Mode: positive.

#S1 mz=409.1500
71.0495 -- 1 / 79.0546 -- 2 / 81.0338 -- 15 C5H5O+ / 81.0703 -- 3 / 85.0287 -- 8 C4H5O2+ / 85.0651 -- 21 C5H9O+ / 89.0385 -- 3 / 91.0544 -- 1 / 93.0701 -- 2 / 95.0494 -- 1 / 95.0859 -- 3 / 97.0286 -- 10 C5H5O2+ / 97.0650 -- 1 / 99.0441 -- 3 / 103.0754 -- 2 / 105.0701 -- 1 / 107.0494 -- 2 / 107.0856 -- 2 / 109.0286 -- 10 C6H5O2+ / 109.0652 -- 1 / 109.1014 -- 1 / 117.0335 -- 4 C8H5O+ / 119.0857 -- 2 / 121.1016 -- 1 / 123.1166 -- 1 / 127.0393 -- 13 C6H7O3+ / 131.0857 -- 2 / 135.0443 -- 12 C8H7O2+ / 145.0287 -- 11 C9H5O2+ / 145.0496 -- 4 C6H9O4+ / 145.1015 -- 2 / 163.0394 -- 100 C9H7O3+ / 229.1074 -- 14 C11H17O5+ / 247.0928 -- 2 / 247.1158 -- 1 / 257.0450 -- 1
Call: Composition C20H25O9+; not identified further. Estimated probability 1.00. It comes off at 9.1 min.

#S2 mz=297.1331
79.0545 -- 10 C6H7+ / 81.0338 -- 26 C5H5O+ / 81.0702 -- 11 C6H9+ / 83.0495 -- 5 C5H7O+ / 83.0859 -- 9 C6H11+ / 91.0542 -- 3 C7H7+ / 93.0700 -- 7 C7H9+ / 95.0493 -- 3 C6H7O+ / 95.0858 -- 8 C7H11+ / 97.1015 -- 20 C7H13+ / 99.0442 -- 4 C5H7O2+ / 105.0701 -- 3 C8H9+ / 107.0857 -- 9 C8H11+ / 109.0287 -- 34 C6H5O2+ / 109.0649 -- 2 C7H9O+ / 109.1013 -- 4 C8H13+ / 110.0366 -- 5 C6H6O2+• / 111.0444 -- 5 C6H7O2+ / 111.0806 -- 3 C7H11O+ / 117.0700 -- 4 C9H9+ / 119.0859 -- 3 C9H11+ / 123.0443 -- 10 C7H7O2+ / 123.0806 -- 4 C8H11O+ / 125.0963 -- 17 C8H13O+ / 127.0393 -- 31 C6H7O3+ / 131.0861 -- 2 C10H11+ / 135.0807 -- 4 C9H11O+ / 137.0600 -- 4 C8H9O2+ / 153.0916 -- 4 C9H13O2+ / 171.1013 -- 3 C9H15O3+ / 187.1117 -- 4 C13H15O+ / 189.1125 -- 9 C9H17O4+ / 203.1072 -- 3 C13H15O2+ / 233.1175 -- 3 C14H17O3+ / 279.1227 -- 21 C15H19O5+ / 297.1336 -- 100 precursor
Call: Likely formula C15H20O6 ([M+H]+, ion C15H21O6+). Estimated probability 0.92. It comes off at 9.1 min.

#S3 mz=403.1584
81.0340 -- 1 / 81.0703 -- 1 / 109.0287 -- 3 C6H5O2+ / 127.0398 -- 1 / 155.1053 -- 1 / 185.0431 -- 1 / 227.0527 -- 1 / 317.1573 -- 10 C13H26NaO7+ / 341.1580 -- 2 / 359.1685 -- 54 C15H28NaO8+ / 403.1581 -- 100 precursor
Call: Likely formula C16H28O10 ([M+Na]+, ion C16H28NaO10+). Estimated probability 0.99. It comes off at 9.2 min.

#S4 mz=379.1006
79.0544 -- 2 C6H7+ / 81.0700 -- 3 C6H9+ / 83.0493 -- 2 C5H7O+ / 86.0967 -- 1 / 91.0544 -- 2 C7H7+ / 93.0701 -- 2 C7H9+ / 95.0493 -- 2 C6H7O+ / 95.0856 -- 2 C7H11+ / 97.0287 -- 1 / 97.0647 -- 2 C6H9O+ / 105.0700 -- 2 C8H9+ / 107.0857 -- 3 C8H11+ / 109.0287 -- 1 / 109.0651 -- 1 / 119.0859 -- 2 C9H11+ / 121.0648 -- 2 C8H9O+ / 123.1169 -- 2 C9H15+ / 130.0655 -- 2 / 131.0857 -- 2 C10H11+ / 135.0806 -- 5 C9H11O+ / 137.0596 -- 1 / 147.0438 -- 3 C9H7O2+ / 159.1170 -- 2 C12H15+ / 163.0752 -- 3 C10H11O2+ / 173.1331 -- 2 C13H17+ / 187.1125 -- 2 C13H15O+ / 201.1273 -- 4 / 229.1227 -- 6 / 247.1334 -- 2 / 271.0429 -- 3 C9H12NaO8+ / 293.0987 -- 7 C13H18NaO6+ / 317.1006 -- 1 / 333.1071 -- 1 / 335.1106 -- 36 C15H20NaO7+ / 361.1731 -- 5 / 379.1008 -- 100 precursor
Call: Likely formula C16H20O9 ([M+Na]+, ion C16H20NaO9+). Estimated probability 0.96. It comes off at 9.2 min.
Candidates for C16H20O9 [M+Na]+, with the chance of each: O=C(O)CC(=O)OCC1OC(OCc2ccccc2)C(O)C(O)C1O 0.19; Cc1ccc(OC2OC(COC(=O)CC(=O)O)C(O)C(O)C2O)cc1 (in silico) 0.05; none of these 0.76

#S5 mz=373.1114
81.0700 -- 1 / 86.0966 -- 1 / 109.0289 -- 1 / 119.0858 -- 1 / 125.0577 -- 2 / 127.0005 -- 2 / 144.0810 -- 1 / 167.0317 -- 9 C6H8NaO4+ / 185.0422 -- 5 C6H10NaO5+ / 188.0346 -- 12 / 206.0458 -- 1 / 227.0532 -- 23 C8H12NaO6+ / 253.0330 -- 1 / 271.0427 -- 71 C9H12NaO8+ / 287.1107 -- 6 C11H20NaO7+ / 329.1212 -- 20 C13H22NaO8+ / 341.1115 -- 4 / 356.1866 -- 1 / 373.1113 -- 100 precursor
Call: Likely formula C14H22O10 ([M+Na]+, ion C14H22NaO10+). Estimated probability 0.99. It comes off at 9.3 min.
Candidates for C14H22O10 [M+Na]+, with the chance of each: CC(C)CC(=O)OC1OC(COC(=O)CC(=O)O)C(O)C(O)C1O (in silico) 0.14; CCC(C)C(=O)OC1OC(COC(=O)CC(=O)O)C(O)C(O)C1O (in silico) 0.03; none of these 0.83

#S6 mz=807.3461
108.0811 -- 23 C7H10N+ / 110.0966 -- 21 C7H12N+ / 136.0755 -- 53 C8H10NO+ / 138.0918 -- 52 C8H12NO+ / 147.0444 -- 40 C9H7O2+ / 148.0763 -- 24 C9H10NO+ / 152.0709 -- 30 C8H10NO2+ / 163.0394 -- 64 C9H7O3+ / 166.0867 -- 71 C9H12NO2+ / 172.0401 -- 29 C10H6NO2+ / 190.0502 -- 28 C10H8NO3+ / 204.0660 -- 68 C11H10NO3+ / 239.1185 -- 23 C15H15N2O+ / 251.1176 -- 20 C16H15N2O+ / 265.1342 -- 22 C17H17N2O+ / 267.1139 -- 40 C16H15N2O2+ / 279.1133 -- 39 C17H15N2O2+ / 281.1281 -- 26 C17H17N2O2+ / 285.1234 -- 51 C16H17N2O3+ / 297.1235 -- 65 C17H17N2O3+ / 299.1385 -- 20 C17H19N2O3+ / 309.1236 -- 37 C18H17N2O3+ / 325.1185 -- 42 C18H17N2O4+ / 327.1335 -- 29 C18H19N2O4+ / 337.1188 -- 77 C19H17N2O4+ / 448.1870 -- 31 C25H26N3O5+ / 449.1940 -- 24 C22H29N2O8+ / 450.2040 -- 30 C25H28N3O5+ / 460.1899 -- 27 / 490.1982 -- 35 C27H28N3O6+ / 522.2275 -- 33 C33H32NO5+ / 613.2662 -- 100 / 634.2397 -- 43 C33H36N3O10+ / 645.2921 -- 26 / 652.2537 -- 33 / 757.3086 -- 22 C40H45N4O11+
Call: Likely formula C41H50N4O13 ([M+H]+, ion C41H51N4O13+). Estimated probability 0.95. It comes off at 9.3 min.
Candidates for C41H50N4O13 [M+H]+, with the chance of each: C=CC1=C(C)C(Cc2[nH]c(C3c4[nH]c(Cc5[nH]c(C=O)c(C)c5CCOC5OC(CO)C(O)C(O)C5O)c(C)c4C(=O)C3C(=O)OC)c(CCC(=O)O)c2C)NC1=O 0.47; none of these 0.53

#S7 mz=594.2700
76.0219 -- 55 C2H6NS+ / 81.0338 -- 3 / 81.0702 -- 4 / 84.0447 -- 10 C4H6NO+ / 91.0543 -- 3 / 93.0700 -- 3 / 95.0857 -- 3 / 107.0855 -- 2 / 109.0650 -- 3 / 109.1015 -- 25 C8H13+ / 116.0166 -- 15 C4H6NOS+ / 119.0858 -- 4 / 130.0500 -- 8 C5H8NO3+ / 137.0963 -- 3 / 142.0322 -- 5 C6H8NOS+ / 144.0117 -- 14 C5H6NO2S+ / 145.0288 -- 3 / 155.1071 -- 7 C9H15O2+ / 162.0223 -- 54 C5H8NO3S+ / 170.0277 -- 3 / 173.1177 -- 19 C9H17O3+ / 177.0556 -- 5 C10H9O3+ / 178.0580 -- 4 / 179.0488 -- 79 / 187.1121 -- 3 / 187.1331 -- 9 C10H19O3+ / 215.0486 -- 3 / 223.1331 -- 6 C13H19O3+ / 233.0597 -- 24 / 237.1490 -- 4 / 245.0594 -- 4 / 291.0632 -- 3 / 293.2097 -- 2 / 308.0911 -- 100 / 447.3482 -- 6 / 562.2433 -- 3
Call: Likely formula C25H43N3O11S ([M+H]+, ion C25H44N3O11S+). Estimated probability 0.92. It comes off at 9.3 min.

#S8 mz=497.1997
81.0337 -- 5 C5H5O+ / 81.0701 -- 1 / 85.0286 -- 12 C4H5O2+ / 87.0079 -- 4 C3H3O3+ / 97.0286 -- 6 C5H5O2+ / 99.0441 -- 3 C5H7O2+ / 104.1073 -- 3 / 105.0184 -- 5 C3H5O4+ / 109.0286 -- 9 C6H5O2+ / 111.0441 -- 2 / 123.0441 -- 2 / 127.0392 -- 14 C6H7O3+ / 140.0686 -- 2 / 145.0496 -- 2 C6H9O4+ / 151.0390 -- 3 C8H7O3+ / 159.0294 -- 1 / 169.0497 -- 3 C8H9O4+ / 183.0290 -- 2 / 184.0737 -- 3 / 187.0599 -- 2 C8H11O5+ / 189.0398 -- 3 C7H9O6+ / 203.0530 -- 5 C6H12NaO6+ / 213.0400 -- 2 / 231.0503 -- 2 C9H11O7+ / 249.1473 -- 3 C13H22NaO3+ / 273.0599 -- 5 C11H13O8+ / 289.0535 -- 1 / 317.2090 -- 9 C18H30NaO3+ / 335.2186 -- 2 C18H32NaO4+ / 408.2237 -- 1 / 410.2375 -- 3 / 411.1996 -- 10 C19H32NaO8+ / 435.1986 -- 2 / 447.3476 -- 2 / 453.2102 -- 44 C21H34NaO9+ / 497.1992 -- 100 precursor
Call: Likely formula C22H34O11 ([M+Na]+, ion C22H34NaO11+). Estimated probability 0.95. It comes off at 9.4 min.

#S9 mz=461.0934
71.0496 -- 6 C4H7O+ / 79.0546 -- 3 / 81.0338 -- 50 C5H5O+ / 81.0701 -- 7 C6H9+ / 83.0495 -- 6 C5H7O+ / 85.0287 -- 69 C4H5O2+ / 86.0967 -- 4 / 87.0079 -- 12 C3H3O3+ / 93.0697 -- 4 C7H9+ / 95.0858 -- 6 C7H11+ / 97.0287 -- 16 C5H5O2+ / 98.9844 -- 8 / 99.0442 -- 20 C5H7O2+ / 103.0394 -- 5 C4H7O3+ / 105.0182 -- 4 C3H5O4+ / 105.0702 -- 4 / 109.0287 -- 47 C6H5O2+ / 111.0442 -- 5 C6H7O2+ / 123.0441 -- 3 / 127.0392 -- 100 C6H7O3+ / 129.0186 -- 4 C5H5O4+ / 145.0499 -- 4 / 151.0389 -- 5 C8H7O3+ / 155.0108 -- 5 / 165.0911 -- 7 C10H13O2+ / 171.0290 -- 10 C7H7O5+ / 183.0424 -- 5 / 187.0603 -- 4 C8H11O5+ / 189.0400 -- 16 C7H9O6+ / 213.0402 -- 13 C9H9O6+ / 213.0728 -- 6 / 231.0508 -- 5 C9H11O7+ / 235.0605 -- 3 / 335.2585 -- 6 / 339.0727 -- 5 C15H15O9+ / 447.3460 -- 7
Call: Ion formula probably C18H21O14+. Estimated probability 0.75. It comes off at 9.4 min.

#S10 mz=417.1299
127.0393 -- 80 C6H7O3+ / 130.0654 -- 88 C9H8N+ / 144.0811 -- 47 C10H10N+ / 146.0606 -- 22 C9H8NO+ / 154.0653 -- 26 C11H8N+ / 156.0812 -- 82 C11H10N+ / 159.0921 -- 65 C10H11N2+ / 170.0604 -- 71 C11H8NO+ / 180.0810 -- 28 C13H10N+ / 182.0605 -- 60 C12H8NO+ / 184.0761 -- 55 C12H10NO+ / 185.0713 -- 81 C11H9N2O+ / 188.0708 -- 42 C11H10NO2+ / 196.0761 -- 68 C13H10NO+ / 199.0869 -- 36 C12H11N2O+ / 200.0707 -- 30 C12H10NO2+ / 208.0764 -- 24 C14H10NO+ / 222.0921 -- 25 C15H12NO+ / 226.0866 -- 41 C14H12NO2+ / 227.0820 -- 100 C13H11N2O2+ / 231.0939 -- 29 / 233.1076 -- 40 C16H13N2+ / 234.0921 -- 39 C16H12NO+ / 238.0869 -- 38 C15H12NO2+ / 245.0922 -- 40 C13H13N2O3+ / 250.0869 -- 52 C16H12NO2+ / 251.0831 -- 42 / 252.1028 -- 27 C16H14NO2+ / 267.1141 -- 71 C16H15N2O2+ / 273.0858 -- 25 C11H15NO7+• / 287.1028 -- 72 C15H15N2O4+ / 296.0917 -- 38 C17H14NO4+ / 353.1143 -- 29 C19H17N2O5+ / 355.1293 -- 23 C19H19N2O5+ / 371.1252 -- 22 C19H19N2O6+ / 399.1190 -- 23 C20H19N2O7+
Call: Formula only (level 4): C20H20N2O8, [M+H]+. It comes off at 9.4 min.

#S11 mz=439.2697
79.0545 -- 39 C6H7+ / 81.0338 -- 63 C5H5O+ / 81.0701 -- 57 C6H9+ / 83.0858 -- 20 C6H11+ / 85.0287 -- 19 C4H5O2+ / 91.0544 -- 31 C7H7+ / 93.0700 -- 56 C7H9+ / 95.0492 -- 19 C6H7O+ / 95.0856 -- 40 C7H11+ / 97.0286 -- 18 C5H5O2+ / 97.1014 -- 22 C7H13+ / 105.0701 -- 35 C8H9+ / 107.0857 -- 49 C8H11+ / 109.0286 -- 31 C6H5O2+ / 109.1013 -- 36 C8H13+ / 117.0702 -- 17 C9H9+ / 119.0857 -- 29 C9H11+ / 121.1014 -- 32 C9H13+ / 125.0963 -- 19 C8H13O+ / 127.0392 -- 31 C6H7O3+ / 131.0859 -- 18 C10H11+ / 133.1014 -- 48 C10H13+ / 135.1170 -- 26 C10H15+ / 137.0964 -- 28 C9H13O+ / 145.1012 -- 15 C11H13+ / 147.1170 -- 23 C11H15+ / 149.1328 -- 18 C11H17+ / 151.1121 -- 20 C10H15O+ / 159.1171 -- 19 C12H15+ / 161.1328 -- 16 C12H17+ / 171.1170 -- 17 C13H15+ / 204.1026 -- 17 / 205.1058 -- 25 / 259.2062 -- 18 C18H27O+ / 277.2163 -- 100 C18H29O2+ / 421.2622 -- 18
Call: Composition C24H39O7+; not identified further. Estimated probability 0.98. It comes off at 9.6 min.

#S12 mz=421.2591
79.0545 -- 49 C6H7+ / 81.0338 -- 96 C5H5O+ / 81.0701 -- 64 C6H9+ / 83.0493 -- 25 C5H7O+ / 83.0858 -- 23 C6H11+ / 91.0544 -- 38 C7H7+ / 93.0701 -- 64 C7H9+ / 95.0494 -- 29 C6H7O+ / 95.0857 -- 40 C7H11+ / 97.0285 -- 19 C5H5O2+ / 97.1013 -- 33 C7H13+ / 105.0700 -- 47 C8H9+ / 107.0857 -- 43 C8H11+ / 109.0286 -- 90 C6H5O2+ / 109.0647 -- 17 C7H9O+ / 109.1013 -- 44 C8H13+ / 111.0442 -- 25 C6H7O2+ / 117.0700 -- 19 C9H9+ / 119.0857 -- 27 C9H11+ / 121.1012 -- 32 C9H13+ / 125.0962 -- 32 C8H13O+ / 127.0391 -- 92 C6H7O3+ / 129.0700 -- 18 C10H9+ / 131.0858 -- 22 C10H11+ / 133.1012 -- 32 C10H13+ / 135.1168 -- 18 C10H15+ / 137.0961 -- 22 C9H13O+ / 145.1014 -- 24 C11H13+ / 147.1170 -- 31 C11H15+ / 151.1120 -- 17 C10H15O+ / 159.1171 -- 18 C12H15+ / 161.1325 -- 18 C12H17+ / 277.2163 -- 66 C18H29O2+ / 385.2383 -- 28 C24H33O4+ / 403.2501 -- 48 C24H35O5+ / 421.2614 -- 100 precursor
Call: Composition C24H37O6+; not identified further. Estimated probability 0.99. May be an in-source fragment of S11. It comes off at 9.6 min.

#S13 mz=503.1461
72.0448 -- 7 C3H6NO+ / 78.0374 -- 2 / 83.0492 -- 2 / 85.0287 -- 3 / 85.0650 -- 3 / 86.0967 -- 2 / 88.0218 -- 14 C3H6NS+ / 95.0493 -- 2 / 99.0450 -- 2 / 99.0554 -- 12 C4H7N2O+ / 103.0391 -- 6 C4H7O3+ / 109.0287 -- 4 / 113.0600 -- 2 / 114.0373 -- 5 C5H8NS+ / 124.0759 -- 5 C7H10NO+ / 125.0710 -- 2 / 127.0391 -- 3 / 130.0865 -- 3 / 132.0479 -- 13 C5H10NOS+ / 141.0657 -- 2 / 142.0865 -- 14 C7H12NO2+ / 149.0744 -- 2 / 159.0589 -- 10 C6H11N2OS+ / 175.0538 -- 5 / 183.0420 -- 3 / 184.0972 -- 11 C9H14NO3+ / 222.0800 -- 2 / 243.1165 -- 5 C11H19N2O2S+ / 261.1269 -- 29 C11H21N2O3S+ / 303.1368 -- 3 / 343.1697 -- 6 / 345.1503 -- 2 / 359.1036 -- 4 C11H24N2O7PS+ / 387.1588 -- 4 / 405.1698 -- 100 C17H29N2O7S+ / 503.1425 -- 2 precursor
Call: Likely formula C17H31N2O11PS ([M+H]+, ion C17H32N2O11PS+). Estimated probability 0.95. It comes off at 9.7 min.

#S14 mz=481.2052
95.0856 -- 1 / 133.1012 -- 1 / 153.9793 -- 1 / 161.0599 -- 1 C10H9O2+ / 233.1513 -- 5 C13H22NaO2+ / 245.0638 -- 1 / 271.0419 -- 1 C9H12NaO8+ / 289.0523 -- 1 / 377.1938 -- 1 / 381.1339 -- 1 / 383.1308 -- 8 C16H24NaO9+ / 395.2043 -- 10 C19H32NaO7+ / 419.2024 -- 1 / 437.2150 -- 35 C21H34NaO8+ / 481.2044 -- 100 precursor
Call: Likely formula C22H34O10 ([M+Na]+, ion C22H34NaO10+). Estimated probability 0.94. It comes off at 9.7 min.
Candidates for C22H34O10 [M+Na]+, with the chance of each: CC1=CC(=O)CC(C)(C)C1CCC(C)OC1OC(COC(=O)CC(=O)O)C(O)C(O)C1O 0.35; none of these 0.65

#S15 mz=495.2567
81.0701 -- 3 / 85.0287 -- 2 / 95.0857 -- 1 / 107.0854 -- 2 / 131.0493 -- 3 / 195.1000 -- 1 / 203.0522 -- 2 / 289.1115 -- 1 / 307.1208 -- 2 / 315.1944 -- 2 / 333.2037 -- 100 C18H30NaO4+ / 409.1503 -- 2 / 447.3503 -- 1 / 451.1743 -- 3 / 495.2563 -- 78 precursor
Call: Likely formula C24H40O9 ([M+Na]+, ion C24H40NaO9+). Estimated probability 0.99. It comes off at 9.7 min.

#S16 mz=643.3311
81.0698 -- 1 / 95.0854 -- 2 / 163.0389 -- 1 / 185.0422 -- 5 C6H10NaO5+ / 201.0370 -- 11 C6H10NaO6+ / 203.0528 -- 100 C6H12NaO6+ / 301.2135 -- 6 C18H30NaO2+ / 463.2672 -- 7 C24H40NaO7+ / 465.2832 -- 12 C24H42NaO7+ / 481.2779 -- 50 C24H42NaO8+ / 643.3318 -- 97 precursor
Call: Likely formula C30H52O13 ([M+Na]+, ion C30H52NaO13+). Estimated probability 0.97. It comes off at 9.8 min.
Candidates for C30H52O13 [M+Na]+, with the chance of each: CCCCCC=CCC=CCCCCCCCC(=O)OC1(OC2(CO)OC(CO)C(O)C2O)OC(CO)C(O)C(O)C1O 0.17; none of these 0.83

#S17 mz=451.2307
79.0544 -- 1 / 81.0701 -- 2 / 91.0543 -- 1 / 93.0699 -- 2 / 95.0856 -- 2 / 107.0860 -- 1 / 109.1012 -- 2 / 113.0346 -- 2 / 121.1014 -- 1 / 137.0962 -- 2 / 165.0913 -- 1 / 195.0061 -- 1 / 201.0371 -- 10 C6H10NaO6+ / 203.0528 -- 100 C6H12NaO6+ / 239.1283 -- 1 / 257.1379 -- 1 / 271.1670 -- 18 C16H24NaO2+ / 273.1828 -- 2 / 307.0331 -- 1 / 447.3506 -- 1 / 451.2311 -- 40 precursor
Call: Likely formula C22H36O8 ([M+Na]+, ion C22H36NaO8+). Estimated probability 0.98. It comes off at 9.8 min.

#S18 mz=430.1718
71.0498 -- 4 C4H7O+ / 71.0860 -- 3 / 73.0288 -- 8 C3H5O2+ / 81.0338 -- 24 C5H5O+ / 81.0703 -- 3 / 85.0286 -- 100 C4H5O2+ / 87.0078 -- 25 C3H3O3+ / 91.0392 -- 4 / 97.0286 -- 44 C5H5O2+ / 97.1014 -- 4 C7H13+ / 99.0442 -- 21 C5H7O2+ / 105.0184 -- 40 C3H5O4+ / 107.0858 -- 3 / 108.0445 -- 13 / 109.0286 -- 37 C6H5O2+ / 117.0186 -- 4 / 125.0964 -- 4 / 126.0552 -- 7 / 127.0392 -- 90 C6H7O3+ / 129.0185 -- 5 C5H5O4+ / 132.0118 -- 4 / 137.0599 -- 4 C8H9O2+ / 145.0498 -- 36 C6H9O4+ / 147.0289 -- 5 C5H7O5+ / 159.0291 -- 35 C6H7O5+ / 165.0912 -- 5 C10H13O2+ / 189.0914 -- 6 C12H13O2+ / 213.0398 -- 5 C9H9O6+ / 230.0660 -- 5 C9H12NO6+ / 231.0503 -- 13 C9H11O7+ / 242.1216 -- 5 / 248.0773 -- 6 C9H14NO7+ / 268.1371 -- 4 / 296.1320 -- 3 / 314.1415 -- 5 / 412.2169 -- 11
Call: Likely formula C19H24O10 ([M+NH4]+, ion C19H28NO10+). Estimated probability 0.97. It comes off at 10.0 min.
Candidates for C19H24O10 [M+NH4]+, with the chance of each: C=CCc1ccc(OC2OC(COC(=O)CC(=O)O)C(O)C(O)C2O)c(OC)c1 0.26; none of these 0.74

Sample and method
Source: Solanum lycopersicum
MS platform: Q Exactive
Preparation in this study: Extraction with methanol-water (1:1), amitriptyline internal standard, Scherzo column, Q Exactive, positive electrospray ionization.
This injection: method: Scherzo column, positive ESI, Q Exactive; material: Endocarp; extract: methanol-water (1:1)
Project: Tomato Endophyte Positive Mode
